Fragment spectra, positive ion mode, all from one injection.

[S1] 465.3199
[67.0542, 21] <C5H7+>
[85.0646, 87] <C5H9O+>
[109.1010, 14] <C8H13+>
[113.0594, 73] <C6H9O2+>
[133.1008, 17] <C10H13+>
[143.1064, 22] <C8H15O2+>
[147.1165, 16] <C11H15+>
[173.1320, 23] <C13H17+>
[251.1789, 21] <C19H23+>
[269.1894, 23]
[281.2256, 45]
[287.2000, 28] <C19H27O2+>
[299.2361, 60] <C21H31O+>
[305.2103, 84] <C19H29O3+>
[317.2473, 32] <C21H33O2+>
[389.2672, 17] <C24H37O4+ loss of C3H8O2>
[393.2779, 20] <C27H37O2+ loss of H8O4>
[411.2881, 31] <C27H39O3+ loss of 3 H2O>
[429.2989, 41] <C27H41O4+ loss of 2 H2O>
[447.3092, 82] <C27H43O5+ loss of H2O>
[448.3132, 16]
[465.3198, 100] <precursor>
Result: Composition C27H45O6+; not identified further. Class: Steroids and steroid derivatives. Estimated probability 1.00. Retention 221 s.

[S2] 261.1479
[93.0697, 2] <C7H9+>
[95.0489, 7] <C6H7O+>
[95.0854, 3] <C7H11+>
[123.0437, 7] <C7H7O2+>
[133.1010, 2] <C10H13+>
[137.0959, 4] <C9H13O+>
[149.0593, 10] <C9H9O2+>
[165.0907, 33] <C10H13O2+ loss of C6H8O>
[177.0905, 6] <C11H13O2+ loss of C5H8O>
[183.1013, 5] <C10H15O3+ loss of C6H6>
[187.0750, 3] <C12H11O2+ loss of C4H10O>
[191.0698, 3] <C11H11O3+ loss of C5H10>
[193.0856, 3] <C11H13O3+ loss of C5H8>
[205.0855, 7] <C12H13O3+ loss of C4H8>
[215.0696, 4]
[216.0175, 2]
[217.0855, 8] <C13H13O3+ loss of C3H8>
[219.0646, 6]
[233.0805, 6]
[242.1171, 3]
[243.0646, 5]
[261.1481, 100] <precursor>
Result: Composition C16H21O3+; not identified further. Estimated probability 0.99. Retention 222 s.

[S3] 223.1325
[55.0544, 16] <C4H7+>
[81.0698, 18] <C6H9+>
[93.0697, 20] <C7H9+>
[107.0853, 16] <C8H11+>
[111.0438, 62] <C6H7O2+>
[113.9635, 25]
[121.1009, 25] <C9H13+>
[125.0230, 23] <C6H5O3+ loss of C7H14>
[141.0544, 22] <C7H9O3+ loss of C6H10>
[141.9583, 23]
[145.0645, 30] <C10H9O+ loss of C3H10O2>
[147.0802, 17] <C10H11O+ loss of C3H8O2>
[149.0594, 21] <C9H9O2+ loss of C4H10O>
[149.1322, 18] <C11H17+ loss of C2H2O3>
[153.0544, 20] <C8H9O3+ loss of C5H10>
[159.9688, 37]
[179.1063, 16] <C11H15O2+ loss of C2H4O>
[181.0856, 26] <C10H13O3+ loss of C3H6>
[185.1170, 26] <C10H17O3+ loss of C3H2>
[191.0698, 20]
[205.0855, 60]
[223.1322, 100] <precursor>
Result: Composition C13H19O3+; not identified further. Estimated probability 0.99. Retention 223 s.

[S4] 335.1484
[67.0542, 4] <C5H7+>
[79.0541, 2] <C6H7+>
[95.0489, 31] <C6H7O+>
[107.0852, 3] <C8H11+>
[149.0957, 3] <C10H13O+>
[161.0957, 3] <C11H13O+>
[163.0726, 2]
[173.0955, 2] <C12H13O+>
[179.1062, 2] <C11H15O2+>
[189.0541, 13] <C11H9O3+>
[197.0438, 2] <C9H9O5+>
[201.0905, 11] <C13H13O2+>
[205.0490, 13] <C11H9O4+>
[205.0850, 4] <C12H13O3+>
[207.0646, 3] <C11H11O4+>
[223.0597, 11] <C11H11O5+>
[223.0942, 4]
[271.1317, 2] <C17H19O3+ loss of CH2O2 + H2O>
[294.0381, 2]
[299.1269, 3] <C18H19O4+ loss of 2 H2O>
[317.1368, 12] <C18H21O5+ loss of H2O>
[335.1477, 100] <precursor>
Result: Ion C18H23O6+, likely [M+H]+ of C18H22O6; structure open. Estimated probability 0.80. Retention 224 s.

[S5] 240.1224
[55.0292, 4]
[125.0230, 6] <C6H5O3+>
[125.0594, 4]
[139.0386, 4] <C7H7O3+>
[140.0337, 7] <C6H6NO3+>
[142.0495, 63] <C6H8NO3+ loss of C6H10O>
[153.0906, 12] <C9H13O2+ loss of C3H5NO2>
[157.0491, 14] <C7H9O4+ loss of C5H9N>
[163.0722, 90]
[164.0766, 9]
[177.0879, 10]
[180.1014, 6] <C10H14NO2+ loss of C2H4O2>
[181.0855, 9] <C10H13O3+ loss of C2H5NO>
[194.1170, 3]
[198.1120, 100] <C10H16NO3+ loss of C2H2O>
[199.0959, 27] <C10H15O4+ loss of C2H3N>
[199.1153, 19]
[207.0647, 19]
[208.0679, 5]
[209.1140, 5]
[223.1323, 15]
[240.1223, 31] <precursor>
Result: Ion C12H18NO4+, likely [M+H]+ of C12H17NO4; structure open. Estimated probability 0.94. Retention 225 s.

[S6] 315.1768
[55.0295, 1]
[163.0722, 100] <C6H7N6+>
[164.0767, 3]
[177.0878, 18]
[207.0984, 6]
[209.1140, 8] <C8H13N6O+>
[239.1245, 16] <C9H15N6O2+ loss of C3H8O2>
[240.1274, 1]
Result: Composition C12H23N6O4+; not identified further. Another ion of the same compound would help confirm this. Estimated probability 0.95. Retention 225 s.

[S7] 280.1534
[67.0543, 2]
[81.0697, 5] <C6H9+>
[88.0391, 7] <C3H6NO2+>
[93.0697, 2]
[95.0853, 5] <C7H11+>
[107.0854, 3]
[109.0647, 2]
[109.1009, 4] <C8H13+>
[123.1165, 2]
[126.0546, 2]
[133.1010, 4] <C10H13+>
[147.1166, 2]
[149.0231, 3]
[149.0955, 6] <C10H13O+>
[151.1115, 7] <C10H15O+>
[163.1113, 11] <C11H15O+>
[164.1192, 76] <C11H16O+•>
[165.0908, 2]
[165.1268, 14] <C11H17O+>
[209.1165, 6] <C12H17O3+ loss of C3H5NO>
[258.0911, 6]
[280.1537, 100] <precursor>
Result: Composition C15H22NO4+; not identified further. Estimated probability 0.98. Retention 225 s.

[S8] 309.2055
[59.0493, 17] <C3H7O+>
[69.0698, 22] <C5H9+>
[81.0697, 29] <C6H9+>
[95.0853, 12] <C7H11+>
[99.0438, 23] <C5H7O2+>
[99.0802, 29] <C6H11O+>
[102.0911, 10]
[107.0853, 19] <C8H11+>
[109.0282, 16] <C6H5O2+>
[115.0750, 13] <C6H11O2+>
[123.1165, 12] <C9H15+>
[125.0958, 98] <C8H13O+>
[127.0387, 21] <C6H7O3+>
[133.1009, 11] <C10H13+>
[159.0648, 100] <C7H11O4+>
[160.0681, 17]
[171.0648, 12] <C8H11O4+>
[273.1844, 17] <C18H25O2+ loss of 2 H2O>
[286.0858, 30]
[287.0795, 13]
[291.1948, 26] <C18H27O3+ loss of H2O>
[309.2053, 28] <precursor>
Result: Composition C18H29O4+; not identified further. Estimated probability 0.98. Retention 226 s.

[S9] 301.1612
[55.0295, 1]
[163.0722, 100] <C6H7N6+>
[164.0767, 4]
[165.0879, 3]
[171.0548, 13]
[177.0879, 13]
[189.0654, 7]
[191.0700, 1]
[195.0985, 17] <C7H11N6O+>
[205.0856, 1]
[207.0984, 5] <C8H11N6O+ loss of C3H10O3>
[209.1141, 4] <C8H13N6O+ loss of C3H8O3>
[225.1090, 8] <C8H13N6O2+ loss of C3H8O2>
[239.1244, 7] <C9H15N6O2+ loss of C2H6O2>
[256.1434, 1]
[261.0750, 2]
Result: Ion C11H21N6O4+, likely [M+H]+ of C11H20N6O4; structure open. Estimated probability 0.93. Retention 226 s.
Structure candidates, most likely first: COCNc1nc(N(CO)COC)nc(N(CO)COC)n1 as [M+H-H2O]+ 0.18; COCNc1nc(NC(C)=O)nc(N(COC)COC)n1 as [M+H]+ 0.07; COCN(CO)c1nc(NCO)nc(N(COC)COC)n1 as [M+H-H2O]+ 0.06; COCNc1nc(N(C)COC)nc(N(C=O)COC)n1 as [M+H]+ 0.04; not listed 0.65

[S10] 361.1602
[81.0696, 1] <C6H9+>
[109.0281, 2] <C6H5O2+>
[109.1008, 1] <C8H13+>
[123.0438, 2] <C7H7O2+>
[136.0757, 2]
[145.1014, 1] <C11H13+>
[161.0206, 5] <C7H6NaO3+>
[163.0361, 16] <C7H8NaO3+>
[163.0724, 6] <C8H12NaO2+>
[177.0881, 2] <C9H14NaO2+>
[187.1475, 2] <C14H19+>
[203.1038, 25] <C11H16NaO2+>
[204.1079, 2]
[223.0935, 15] <C10H16NaO4+>
[286.0693, 1]
[315.1625, 2]
[325.1791, 2]
[333.1298, 3] <C16H22NaO6+ loss of C2H4>
[343.1502, 12] <C18H24NaO5+ loss of H2O>
[343.1900, 3]
[344.1534, 2]
[361.1617, 100] <precursor>
Result: Ion C18H26NaO6+, likely [M+Na]+ of C18H26O6; structure open. Estimated probability 0.93. Retention 226 s.

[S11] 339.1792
[95.0489, 23] <C6H7O+>
[119.0854, 11] <C9H11+>
[121.1009, 31] <C9H13+>
[123.0438, 43] <C7H7O2+>
[139.0387, 27] <C7H7O3+>
[141.0544, 21] <C7H9O3+>
[145.1010, 27] <C11H13+>
[161.0957, 31] <C11H13O+>
[163.1113, 88] <C11H15O+>
[175.1115, 18] <C12H15O+>
[179.1061, 15] <C11H15O2+>
[181.1219, 52] <C11H17O2+>
[225.1267, 18] <C16H17O+>
[239.1425, 23] <C17H19O+>
[243.1376, 17] <C16H19O2+ loss of C2H8O4>
[249.1269, 16] <C18H17O+ loss of H10O5>
[253.0675, 18]
[257.1529, 31] <C17H21O2+ loss of CH6O4>
[267.1375, 59] <C18H19O2+ loss of H8O4>
[285.1478, 76] <C18H21O3+ loss of 3 H2O>
[303.1584, 88] <C18H23O4+ loss of 2 H2O>
[321.1688, 100] <C18H25O5+ loss of H2O>
Result: Composition C18H27O6+; not identified further. Estimated probability 0.99. Retention 226 s.

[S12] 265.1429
[69.0334, 13] <C4H5O+>
[81.0697, 8] <C6H9+>
[83.0489, 16] <C5H7O+>
[87.0438, 7] <C4H7O2+>
[95.0853, 7] <C7H11+>
[99.0439, 16] <C5H7O2+>
[109.0646, 10] <C7H9O+>
[115.0389, 6] <C5H7O3+>
[123.0801, 6] <C8H11O+>
[139.0386, 7] <C7H7O3+>
[149.0957, 15] <C10H13O+>
[151.1114, 13] <C10H15O+>
[155.0701, 7] <C8H11O3+>
[168.0779, 12] <C9H12O3+•>
[191.0698, 10] <C11H11O3+ loss of C4H10O>
[201.1271, 17] <C14H17O+ loss of CH2O2 + H2O>
[206.1171, 10]
[219.0653, 8]
[219.1373, 12] <C14H19O2+ loss of CH2O2>
[229.1219, 12] <C15H17O2+ loss of 2 H2O>
[247.1323, 20] <C15H19O3+ loss of H2O>
[265.1426, 100] <precursor>
Result: Composition C15H21O4+; not identified further. Estimated probability 0.99. Retention 227 s.

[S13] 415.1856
[74.0235, 11] <C2H4NO2+>
[86.0962, 9] <C5H12N+>
[103.0540, 6] <C8H7+>
[105.0697, 20] <C8H9+>
[112.0755, 3] <C6H10NO+>
[130.0860, 15] <C6H12NO2+>
[131.0489, 6] <C9H7O+>
[132.1018, 4] <C6H14NO2+>
[136.0391, 12] <C7H6NO2+>
[154.0496, 5] <C7H8NO3+>
[167.0699, 5] <C9H11O3+>
[210.0911, 3] <C14H12NO+>
[216.1382, 4] <C14H18NO+>
[234.1484, 3] <C14H20NO2+>
[351.1688, 3] <C21H23N2O3+ loss of CH2O2 + H2O>
[367.1687, 3]
[369.1798, 19] <C21H25N2O4+ loss of CH2O2>
[370.1831, 3]
[375.1041, 5]
[397.1747, 41] <C22H25N2O5+ loss of H2O>
[398.1779, 6]
[415.1852, 100] <precursor>
Result: Ion C22H27N2O6+, likely [M+H]+ of C22H26N2O6; structure open. Estimated probability 0.99. Retention 228 s.

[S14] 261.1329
[61.0285, 7] <C2H5O2+>
[69.0334, 15] <C4H5O+>
[71.0854, 58] <C5H11+>
[72.0888, 1]
[81.0334, 1]
[85.0282, 9] <C4H5O2+>
[97.0282, 4] <C5H5O2+>
[99.0439, 2]
[99.0802, 100] <C6H11O+>
[100.0835, 3]
[109.0281, 3]
[127.0387, 19] <C6H7O3+>
[145.0492, 4]
[177.0907, 3]
[183.1012, 3]
[205.0858, 2]
[215.0699, 1]
[217.0854, 2]
[233.0801, 1]
[243.0650, 2]
[243.1178, 1]
[261.1312, 2] <precursor>
Result: Composition C12H21O6+; not identified further. Estimated probability 1.00. Retention 228 s.

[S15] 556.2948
[61.0286, 1]
[69.0334, 10] <C4H5O+>
[71.0854, 36] <C5H11+>
[81.0333, 1]
[85.0282, 4] <C4H5O2+>
[97.0283, 4]
[99.0440, 2]
[99.0802, 100] <C6H11O+>
[100.0836, 3]
[109.0281, 4]
[127.0387, 28] <C6H7O3+>
[145.0492, 6] <C6H9O4+>
[163.0730, 2]
[177.0880, 1]
[183.1015, 5] <C10H15O3+>
[225.1102, 3]
[243.1220, 7] <C12H19O5+>
[261.1327, 46] <C12H21O6+>
[262.1360, 3]
[289.1407, 1]
Result: Ion C24H46NO13+, likely [M+NH4]+ of C24H42O13; structure open. Estimated probability 0.99. Retention 228 s.
Structure candidates for C24H42O13 [M+NH4]+, most likely first: CCC(C)CC(=O)OC1C(CO)OC(OC2(CO)OC(CO)C(O)C2O)C(OC(=O)CC(C)CC)C1O 0.08; CCCCCC(=O)OC1C(O)OC(COC2OC(CO)C(OC(=O)CCCCC)C(O)C2O)C(O)C1O 0.04; CCCCCC(=O)OCC1OC(OC2OC(COC(=O)CCCCC)C(O)C(O)C2O)C(O)C(O)C1O 0.04; CCCCCC(=O)OC1C(O)C(O)OC(COC2OC(CO)C(O)C(OC(=O)CCCCC)C2O)C1O 0.03; not listed 0.81

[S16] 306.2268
[71.0490, 8] <C4H7O+>
[81.0698, 13] <C6H9+>
[95.0854, 8] <C7H11+>
[107.0853, 7] <C8H11+>
[109.1010, 7] <C8H13+>
[113.0594, 7] <C6H9O2+>
[119.0853, 7] <C9H11+>
[120.0806, 8]
[121.1010, 20] <C9H13+>
[127.1115, 10] <C8H15O+>
[133.1008, 6] <C10H13+>
[137.0959, 9] <C9H13O+>
[147.1165, 10] <C11H15+>
[155.1062, 11] <C9H15O2+>
[166.0858, 7] <C9H12NO2+>
[189.1634, 17] <C14H21+>
[207.1739, 6] <C14H23O+ loss of CH9NO4>
[235.1688, 100] <C15H23O2+ loss of H9NO3>
[236.1721, 10]
[253.1794, 36] <C15H25O3+ loss of 2 H2O + NH3>
[271.1901, 27] <C15H27O4+ loss of H2O + NH3>
[288.1951, 27]
Result: Ion C15H32NO5+, likely [M+NH4]+ of C15H28O5; structure open. Estimated probability 0.98. Retention 229 s.

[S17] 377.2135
[163.0723, 44] <C6H7N6+>
[164.0768, 1]
[177.0879, 100] <C7H9N6+>
[178.0921, 4]
[207.0984, 96] <C8H11N6O+>
[208.1015, 4]
[239.1245, 13]
[253.1401, 5]
[269.1351, 19]
[270.1383, 1]
[283.1507, 27] <C11H19N6O3+ loss of C3H10O3>
[284.1534, 2]
[301.1614, 2] <C11H21N6O4+ loss of C3H8O2>
[315.1765, 1]
[337.1590, 1]
[345.1887, 1]
Result: Level 2: C14H28N6O6 | [M+H]+ | COCN(CO)c1nc(N(COC)COC)nc(N(COC)COC)n1 Regioisomers cannot be ruled out by MS2. Retention 230 s.

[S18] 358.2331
[62.0602, 5] <C2H8NO+>
[81.0697, 9] <C6H9+>
[83.0124, 4] <C4H3O2+>
[84.0806, 4]
[97.1010, 14] <C7H13+>
[101.0232, 5] <C4H5O3+>
[102.0912, 100] <C5H12NO+>
[115.0863, 5] <C5H11N2O+>
[123.1166, 18] <C9H15+>
[125.0959, 17] <C8H13O+>
[143.0813, 4]
[144.0804, 4] <C10H10N+>
[153.1270, 6] <C10H17O+>
[154.0495, 10] <C7H8NO3+>
[161.0918, 8] <C6H13N2O3+>
[177.0880, 21]
[181.1219, 88] <C11H17O2+>
[182.1253, 6]
[185.1171, 5] <C10H17O3+>
[207.0989, 12]
[252.1589, 37] <C14H22NO3+>
[341.2065, 21] <C17H29N2O5+ loss of NH3>
Result: Ion C17H32N3O5+, likely [M+NH4]+ of C17H28N2O5; structure open. Estimated probability 0.93. Retention 233 s.

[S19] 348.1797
[95.0489, 9] <C6H7O+>
[107.0853, 10] <C8H11+>
[109.1010, 9] <C8H13+>
[112.0390, 7] <C5H6NO2+>
[119.0853, 9] <C9H11+>
[121.1009, 11] <C9H13+>
[123.0438, 13] <C7H7O2+>
[133.1009, 11] <C10H13+>
[140.0339, 7] <C6H6NO3+>
[141.0543, 9] <C7H9O3+>
[145.1010, 6] <C11H13+>
[147.1165, 10] <C11H15+>
[154.0495, 9] <C7H8NO3+>
[163.0723, 10]
[182.0443, 81] <C8H8NO4+>
[189.1634, 18] <C14H21+>
[221.1162, 6] <C13H17O3+>
[311.1998, 7]
[329.2103, 23]
[330.1697, 48] <C19H24NO4+ loss of H2O>
[330.2128, 8]
[348.1797, 100] <precursor>
Result: Ion C19H26NO5+, likely [M+H]+ of C19H25NO5; structure open. Estimated probability 0.95. Retention 233 s.

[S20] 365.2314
[95.0490, 24] <C6H7O+>
[95.0854, 12] <C7H11+>
[105.0697, 14] <C8H9+>
[109.1010, 32] <C8H13+>
[119.0853, 29] <C9H11+>
[121.1010, 38] <C9H13+>
[123.0438, 42] <C7H7O2+>
[133.1009, 18] <C10H13+>
[141.0543, 32] <C7H9O3+>
[145.1009, 17] <C11H13+>
[147.1165, 29] <C11H15+>
[187.1478, 23] <C14H19+>
[189.1634, 73] <C14H21+>
[221.1165, 25] <C13H17O3+>
[225.1269, 12]
[243.1374, 18]
[293.1545, 13]
[293.1895, 13] <C21H25O+ loss of H8O4>
[311.1997, 31] <C21H27O2+ loss of 3 H2O>
[329.2103, 100] <C21H29O3+ loss of 2 H2O>
[330.2138, 13]
[347.2207, 53] <C21H31O4+ loss of H2O>
Result: Composition C21H33O5+; not identified further. Estimated probability 1.00. Retention 234 s.

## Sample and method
Organism: Alternaria
Acquired on: Q Exactive
Preparation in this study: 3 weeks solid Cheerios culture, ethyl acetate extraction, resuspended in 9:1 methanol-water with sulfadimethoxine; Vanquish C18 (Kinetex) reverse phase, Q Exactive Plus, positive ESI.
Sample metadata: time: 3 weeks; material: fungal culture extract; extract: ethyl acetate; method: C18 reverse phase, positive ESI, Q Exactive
Project: Chemical and Genetic Fungal Diversity
Repository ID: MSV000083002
